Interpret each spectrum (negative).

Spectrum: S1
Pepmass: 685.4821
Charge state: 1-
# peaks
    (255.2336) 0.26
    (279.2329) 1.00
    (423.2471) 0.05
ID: C38H70O8P-; most likely C38H71O8P as [M-H]-. No structure assigned. Likely class: Glycerophospholipids. (p = 0.98). Observed at 9.4 min. Energy setting: 30.
Candidates for C38H71O8P [M-H]-, with the chance of each: 0.13 CCCCCC=CCC=CCCCCCCCC(=O)OCC(COP(=O)(O)OC)OC(=O)CCCCCCCCCCCCCCC (in silico); 0.11 CCCCCCC=CCCCCCCCC(=O)OCC(COP(=O)(O)OC)OC(=O)CCCCCCCC=CCCCCCCCC; 0.04 CCCCCCCC=CCCCCCCCC(=O)OCC(COP(=O)(O)OC)OC(=O)CCCCCCCC=CCCCCCCC; 0.72 something else
Assigned peaks: 255.2336 = C16H31O2-; 279.2329 = C18H31O2-

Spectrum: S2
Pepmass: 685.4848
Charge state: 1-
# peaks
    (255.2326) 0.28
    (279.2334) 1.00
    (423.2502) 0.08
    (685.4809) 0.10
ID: C38H70O8P-; most likely C38H71O8P as [M-H]-. No structure assigned. Likely class: Glycerophospholipids. (p = 0.98). Observed at 9.2 min. Energy setting: 30.
Candidates for C38H71O8P [M-H]-, with the chance of each: 0.13 CCCCCC=CCC=CCCCCCCCC(=O)OCC(COP(=O)(O)OC)OC(=O)CCCCCCCCCCCCCCC (in silico); 0.11 CCCCCCC=CCCCCCCCC(=O)OCC(COP(=O)(O)OC)OC(=O)CCCCCCCC=CCCCCCCCC; 0.04 CCCCCCCC=CCCCCCCCC(=O)OCC(COP(=O)(O)OC)OC(=O)CCCCCCCC=CCCCCCCC; 0.72 something else
Assigned peaks: 255.2326 = C16H31O2-; 279.2334 = C18H31O2-; 423.2502 = C20H40O7P-; 685.4809 = C38H70O8P- (precursor)

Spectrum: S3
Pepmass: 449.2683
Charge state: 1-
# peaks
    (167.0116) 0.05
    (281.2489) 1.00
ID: C22H42O7P-; most likely C22H43O7P as [M-H]-. No structure assigned. Likely class: Glycerophospholipids. (p = 0.99). Observed at 9.0 min. Energy setting: 30.
Candidates for C22H43O7P [M-H]-, with the chance of each: 0.47 CCCCCCCCC=CCCCCCCCC(=O)OCC(O)COP(=O)(O)OC; 0.17 CCCCCCCCC=CCCCCCCCC(=O)OC(CO)COP(=O)(O)OC; 0.04 (2-methoxy-3-phosphonooxypropyl) (Z)-octadec-9-enoate, CCCCCCCCC=CCCCCCCCC(=O)OCC(COP(=O)(O)O)OC; 0.32 something else
Assigned peaks: 167.0116 = C4H8O5P-; 281.2489 = C18H33O2- (loss of C4H9O5P)

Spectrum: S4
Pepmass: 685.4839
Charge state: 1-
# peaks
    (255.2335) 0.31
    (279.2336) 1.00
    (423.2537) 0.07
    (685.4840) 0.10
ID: C38H70O8P-; most likely C38H71O8P as [M-H]-. No structure assigned. Likely class: Glycerophospholipids. (p = 0.99). Observed at 9.6 min. Energy setting: 30.
Candidates for C38H71O8P [M-H]-, with the chance of each: 0.13 CCCCCC=CCC=CCCCCCCCC(=O)OCC(COP(=O)(O)OC)OC(=O)CCCCCCCCCCCCCCC (in silico); 0.11 CCCCCCC=CCCCCCCCC(=O)OCC(COP(=O)(O)OC)OC(=O)CCCCCCCC=CCCCCCCCC; 0.04 CCCCCCCC=CCCCCCCCC(=O)OCC(COP(=O)(O)OC)OC(=O)CCCCCCCC=CCCCCCCC; 0.72 something else
Assigned peaks: 255.2335 = C16H31O2-; 279.2336 = C18H31O2-; 685.4840 = C38H70O8P- (precursor)

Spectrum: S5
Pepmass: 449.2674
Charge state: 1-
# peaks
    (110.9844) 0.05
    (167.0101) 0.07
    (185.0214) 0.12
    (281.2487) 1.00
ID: C22H42O7P-; most likely C22H43O7P as [M-H]-. No structure assigned. Likely class: Glycerophospholipids. (p = 0.99). Observed at 9.4 min. Energy setting: 30.
Candidates for C22H43O7P [M-H]-, with the chance of each: 0.47 CCCCCCCCC=CCCCCCCCC(=O)OCC(O)COP(=O)(O)OC; 0.17 CCCCCCCCC=CCCCCCCCC(=O)OC(CO)COP(=O)(O)OC; 0.04 (2-methoxy-3-phosphonooxypropyl) (Z)-octadec-9-enoate, CCCCCCCCC=CCCCCCCCC(=O)OCC(COP(=O)(O)O)OC; 0.32 something else
Assigned peaks: 110.9844 = CH4O4P-; 185.0214 = C4H10O6P-; 281.2487 = C18H33O2- (loss of C4H9O5P)

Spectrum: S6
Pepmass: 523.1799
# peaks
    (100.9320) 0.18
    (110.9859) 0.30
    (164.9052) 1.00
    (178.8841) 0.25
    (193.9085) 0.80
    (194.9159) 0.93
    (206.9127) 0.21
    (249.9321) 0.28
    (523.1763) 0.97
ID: Not annotated. Observed at 8.6 min. Energy setting: 30.

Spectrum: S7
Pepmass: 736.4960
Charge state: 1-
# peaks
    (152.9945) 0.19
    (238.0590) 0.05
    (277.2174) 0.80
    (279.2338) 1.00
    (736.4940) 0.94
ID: C41H71NO8P-; most likely C41H72NO8P as [M-H]-. No structure assigned. Likely class: Glycerophospholipids. (p = 1.00). Observed at 9.4 min. Energy setting: 30.
Assigned peaks: 277.2174 = C18H29O2-; 279.2338 = C18H31O2-; 736.4940 = C41H71NO8P- (precursor)

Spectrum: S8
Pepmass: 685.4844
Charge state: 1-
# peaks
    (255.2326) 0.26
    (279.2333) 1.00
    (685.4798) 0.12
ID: C38H70O8P-; most likely C38H71O8P as [M-H]-. No structure assigned. Likely class: Glycerophospholipids. (p = 0.98). Observed at 8.5 min. Energy setting: 30.
Candidates for C38H71O8P [M-H]-, with the chance of each: 0.30 CCCCCC=CCC=CCCCCCCCC(=O)OC(COC(=O)CCCCCCCCCCCCCCC)COP(=O)(O)OC; 0.04 CCCCCC=CCC=CCCCCCCCC(=O)OCC(COP(=O)(O)OC)OC(=O)CCCCCCCCCCCCCCC (in silico); 0.66 something else
Assigned peaks: 255.2326 = C16H31O2-; 279.2333 = C18H31O2-; 685.4798 = C38H70O8P- (precursor)

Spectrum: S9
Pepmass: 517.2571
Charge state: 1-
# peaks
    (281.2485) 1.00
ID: C23H43NaO9P-; most likely C22H43O7P as [M-H+HCOONa]-. No structure assigned. Likely class: Glycerophospholipids. Another ion of the same compound would help confirm this. (p = 0.92). Observed at 8.6 min. Energy setting: 30.
Assigned peaks: 281.2485 = C18H33O2-

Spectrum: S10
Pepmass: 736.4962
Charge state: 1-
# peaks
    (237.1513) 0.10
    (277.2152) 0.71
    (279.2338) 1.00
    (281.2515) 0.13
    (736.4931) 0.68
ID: C41H71NO8P-; most likely C41H72NO8P as [M-H]-. No structure assigned. Likely class: Glycerophospholipids. (p = 0.99). Observed at 9.7 min. Energy setting: 30.
Assigned peaks: 237.1513 = C17H19N-•; 279.2338 = C18H31O2-; 736.4931 = C41H71NO8P- (precursor)

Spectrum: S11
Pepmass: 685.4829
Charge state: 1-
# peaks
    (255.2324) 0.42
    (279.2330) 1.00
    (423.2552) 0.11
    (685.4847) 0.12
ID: [M-H]- of C38H71O8P: CCCCCC=CCC=CCCCCCCCC(=O)OC(COC(=O)CCCCCCCCCCCCCCC)COP(=O)(O)OC, or an isomer much like it. Likely class: Glycerophospholipids. (p = 0.96). Observed at 8.9 min. Energy setting: 30.
Candidates for C38H71O8P [M-H]-, with the chance of each: 0.16 CCCCCC=CCC=CCCCCCCCC(=O)OC(COC(=O)CCCCCCCCCCCCCCC)COP(=O)(O)OC; 0.05 CCCCCCCC=CCCCCCCCC(=O)OCC(COP(=O)(O)OC)OC(=O)CCCCCCCC=CCCCCCCC; 0.04 CCCCCCC=CCC=CCCCCCCCC(=O)OC(COC(=O)CCCCCCCCCCCCCC)COP(=O)(O)OC; 0.03 CCCCCC=CCC=CCCCCCCCC(=O)OCC(COP(=O)(O)OC)OC(=O)CCCCCCCCCCCCCCC (in silico); 0.72 something else
Assigned peaks: 255.2324 = C16H31O2-; 279.2330 = C18H31O2-; 685.4847 = C38H70O8P- (precursor)

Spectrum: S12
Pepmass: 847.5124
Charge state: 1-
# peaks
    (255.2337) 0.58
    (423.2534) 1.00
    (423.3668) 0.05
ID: Ion formula C40H81O14P2-; adduct and structure open. Likely class: Glycerophospholipids. Another ion of the same compound would help confirm this. (p = 0.95). Observed at 8.5 min. Energy setting: 30.
Assigned peaks: 255.2337 = C16H31O2-

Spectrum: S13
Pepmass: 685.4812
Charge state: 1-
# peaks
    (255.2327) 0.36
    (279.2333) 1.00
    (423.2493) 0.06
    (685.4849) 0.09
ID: C38H70O8P-; most likely C38H71O8P as [M-H]-. No structure assigned. Likely class: Glycerophospholipids. (p = 0.98). Observed at 9.1 min. Energy setting: 30.
Candidates for C38H71O8P [M-H]-, with the chance of each: 0.13 CCCCCC=CCC=CCCCCCCCC(=O)OCC(COP(=O)(O)OC)OC(=O)CCCCCCCCCCCCCCC (in silico); 0.11 CCCCCCC=CCCCCCCCC(=O)OCC(COP(=O)(O)OC)OC(=O)CCCCCCCC=CCCCCCCCC; 0.04 CCCCCCCC=CCCCCCCCC(=O)OCC(COP(=O)(O)OC)OC(=O)CCCCCCCC=CCCCCCCC; 0.72 something else
Assigned peaks: 255.2327 = C16H31O2-; 279.2333 = C18H31O2-; 423.2493 = C20H40O7P-; 685.4849 = C38H70O8P- (precursor)

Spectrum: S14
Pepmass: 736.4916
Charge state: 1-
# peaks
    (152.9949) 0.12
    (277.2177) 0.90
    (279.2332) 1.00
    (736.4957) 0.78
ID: C41H71NO8P-; most likely C41H72NO8P as [M-H]-. No structure assigned. Likely class: Glycerophospholipids. (p = 1.00). Observed at 9.4 min. Energy setting: 30.
Assigned peaks: 152.9949 = C3H6O5P-; 277.2177 = C18H29O2-; 279.2332 = C18H31O2-; 736.4957 = C41H71NO8P- (precursor)

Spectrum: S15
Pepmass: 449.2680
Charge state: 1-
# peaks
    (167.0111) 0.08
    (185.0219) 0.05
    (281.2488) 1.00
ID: C22H42O7P-; most likely C22H43O7P as [M-H]-. No structure assigned. Likely class: Glycerophospholipids. (p = 0.99). Observed at 9.2 min. Energy setting: 30.
Candidates for C22H43O7P [M-H]-, with the chance of each: 0.47 CCCCCCCCC=CCCCCCCCC(=O)OCC(O)COP(=O)(O)OC; 0.17 CCCCCCCCC=CCCCCCCCC(=O)OC(CO)COP(=O)(O)OC; 0.04 (2-methoxy-3-phosphonooxypropyl) (Z)-octadec-9-enoate, CCCCCCCCC=CCCCCCCCC(=O)OCC(COP(=O)(O)O)OC; 0.32 something else
Assigned peaks: 167.0111 = C4H8O5P-; 185.0219 = C4H10O6P-; 281.2488 = C18H33O2- (loss of C4H9O5P)

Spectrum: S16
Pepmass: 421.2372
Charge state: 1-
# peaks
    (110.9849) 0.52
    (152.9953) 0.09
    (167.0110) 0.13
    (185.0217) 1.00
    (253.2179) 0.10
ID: C20H38O7P-; most likely C20H39O7P as [M-H]-. No structure assigned. Likely class: Glycerophospholipids. (p = 0.92). Observed at 8.4 min. Energy setting: 30.
Candidates for C20H39O7P [M-H]-, with the chance of each: 0.17 CCCCCCC=CCCCCCCCC(=O)OCC(O)COP(=O)(O)OC (in silico); 0.83 something else
Assigned peaks: 110.9849 = CH4O4P-; 152.9953 = C3H6O5P-; 167.0110 = C4H8O5P-; 185.0217 = C4H10O6P-; 253.2179 = C16H29O2- (loss of C4H9O5P)

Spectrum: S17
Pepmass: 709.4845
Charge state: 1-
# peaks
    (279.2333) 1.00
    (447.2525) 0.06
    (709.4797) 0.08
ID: C40H70O8P-; most likely C40H71O8P as [M-H]-. No structure assigned. Likely class: Glycerophospholipids. (p = 0.98). Observed at 8.6 min. Energy setting: 30.
Candidates for C40H71O8P [M-H]-, with the chance of each: 0.25 CCC=CCC=CCC=CCCCCCCCC(=O)OC(COC(=O)CCCCCCCC=CCCCCCCCC)COP(=O)(O)OC; 0.07 CCC=CCC=CCC=CCCCCCCCCCC(=O)OC(COC(=O)CCCCCCCC=CCCCCCC)COP(=O)(O)OC; 0.06 CCCCC=CCC=CCCCCCCCC(=O)OCC(COP(=O)(O)OCC)OC(=O)CCCCCCCC=CCC=CCCCCC; 0.04 CCCC=CCC=CCCCCCCCC(=O)OCC(COP(=O)(O)OCCC)OC(=O)CCCCCCCC=CCC=CCCCCC; 0.58 something else
Assigned peaks: 279.2333 = C18H31O2-; 447.2525 = C22H40O7P-; 709.4797 = C40H70O8P- (precursor)

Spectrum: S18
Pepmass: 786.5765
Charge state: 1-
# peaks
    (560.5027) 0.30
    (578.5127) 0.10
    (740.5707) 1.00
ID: Ion formula C43H80NO11-; adduct and structure open. Likely class: Sphingolipids. (p = 1.00). Observed at 8.6 min. Energy setting: 30.
Assigned peaks: 560.5027 = C36H66NO3-; 578.5127 = C36H68NO4-; 740.5707 = C42H78NO9- (loss of CH2O2)

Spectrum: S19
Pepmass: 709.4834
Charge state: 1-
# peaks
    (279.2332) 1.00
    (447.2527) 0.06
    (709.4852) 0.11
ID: C40H70O8P-; most likely C40H71O8P as [M-H]-. No structure assigned. Likely class: Glycerophospholipids. (p = 0.99). Observed at 9.6 min. Energy setting: 30.
Candidates for C40H71O8P [M-H]-, with the chance of each: 0.25 CCC=CCC=CCC=CCCCCCCCC(=O)OC(COC(=O)CCCCCCCC=CCCCCCCCC)COP(=O)(O)OC; 0.07 CCC=CCC=CCC=CCCCCCCCCCC(=O)OC(COC(=O)CCCCCCCC=CCCCCCC)COP(=O)(O)OC; 0.06 CCCCC=CCC=CCCCCCCCC(=O)OCC(COP(=O)(O)OCC)OC(=O)CCCCCCCC=CCC=CCCCCC; 0.04 CCCC=CCC=CCCCCCCCC(=O)OCC(COP(=O)(O)OCCC)OC(=O)CCCCCCCC=CCC=CCCCCC; 0.58 something else
Assigned peaks: 279.2332 = C18H31O2-; 447.2527 = C22H40O7P-; 709.4852 = C40H70O8P- (precursor)

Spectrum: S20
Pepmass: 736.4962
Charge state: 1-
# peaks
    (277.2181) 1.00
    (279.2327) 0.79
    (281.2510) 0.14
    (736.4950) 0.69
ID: C41H71NO8P-; most likely C41H72NO8P as [M-H]-. No structure assigned. Likely class: Glycerophospholipids. (p = 0.99). Observed at 9.6 min. Energy setting: 30.
Assigned peaks: 277.2181 = C18H29O2-; 279.2327 = C18H31O2-; 736.4950 = C41H71NO8P- (precursor)

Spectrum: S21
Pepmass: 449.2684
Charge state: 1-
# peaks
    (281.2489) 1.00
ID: C22H42O7P-; most likely C22H43O7P as [M-H]-. No structure assigned. Likely class: Glycerophospholipids. (p = 0.99). Observed at 8.9 min. Energy setting: 30.
Candidates for C22H43O7P [M-H]-, with the chance of each: 0.47 CCCCCCCCC=CCCCCCCCC(=O)OCC(O)COP(=O)(O)OC; 0.17 CCCCCCCCC=CCCCCCCCC(=O)OC(CO)COP(=O)(O)OC; 0.04 (2-methoxy-3-phosphonooxypropyl) (Z)-octadec-9-enoate, CCCCCCCCC=CCCCCCCCC(=O)OCC(COP(=O)(O)O)OC; 0.32 something else
Assigned peaks: 281.2489 = C18H33O2- (loss of C4H9O5P)

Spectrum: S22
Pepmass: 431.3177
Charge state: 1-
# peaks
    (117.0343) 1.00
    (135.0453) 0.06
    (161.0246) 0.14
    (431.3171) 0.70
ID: C27H43O4-; most likely C27H44O4 as [M-H]-. No structure assigned. (p = 0.99). Observed at 9.0 min. Energy setting: 30.
Assigned peaks: 117.0343 = C8H5O-; 135.0453 = C8H7O2-; 161.0246 = C9H5O3-; 431.3171 = C27H43O4- (precursor)

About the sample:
Sample origin: Ipomoea batatas
Instrument: Shimadzu LCMS-9030
Extract: 80% methanol
Method: reversed-phase C18, negative mode, Shimadzu LCMS-9030 qTOF
Material: leaves
Strain: Bellevue
This injection: chromatography: Reversed phase; Shim pack Velox C18 (100 x 2.1 mm, 2.7 um); number: 2
Data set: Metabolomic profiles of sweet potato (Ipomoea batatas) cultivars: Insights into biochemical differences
